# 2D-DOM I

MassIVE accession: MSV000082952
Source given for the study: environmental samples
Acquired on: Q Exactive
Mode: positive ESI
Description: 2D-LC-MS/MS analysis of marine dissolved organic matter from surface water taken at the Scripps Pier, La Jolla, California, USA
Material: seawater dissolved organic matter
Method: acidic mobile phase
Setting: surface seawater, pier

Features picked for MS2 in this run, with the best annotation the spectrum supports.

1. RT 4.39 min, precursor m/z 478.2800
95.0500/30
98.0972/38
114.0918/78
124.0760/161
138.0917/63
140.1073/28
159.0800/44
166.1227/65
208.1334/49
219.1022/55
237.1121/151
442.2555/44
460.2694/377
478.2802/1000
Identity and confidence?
Ion formula C26H40NO7+; adduct and structure open. Estimated probability 0.99.
Peaks:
  95.0500: C6H7O+
  98.0972: C6H12N+
  114.0918: C6H12NO+
  124.0760: C7H10NO+
  138.0917: C8H12NO+
  140.1073: C8H14NO+
  159.0800: C11H11O+
  166.1227: C10H16NO+
  208.1334: C12H18NO2+
  219.1022: C13H15O3+
  237.1121: C13H17O4+
  460.2694: C26H38NO6+
  478.2802: precursor

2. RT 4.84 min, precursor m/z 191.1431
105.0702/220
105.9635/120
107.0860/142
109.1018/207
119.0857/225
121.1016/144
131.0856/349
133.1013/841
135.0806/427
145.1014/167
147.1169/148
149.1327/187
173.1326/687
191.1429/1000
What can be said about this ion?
Ion formula C13H19O+; adduct and structure open. Estimated probability 1.00.
Peaks:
  105.0702: C8H9+
  107.0860: C8H11+
  109.1018: C8H13+
  119.0857: C9H11+
  121.1016: C9H13+
  131.0856: C10H11+
  133.1013: C10H13+
  135.0806: C9H11O+
  145.1014: C11H13+
  147.1169: C11H15+
  149.1327: C11H17+
  173.1326: C13H17+
  191.1429: precursor
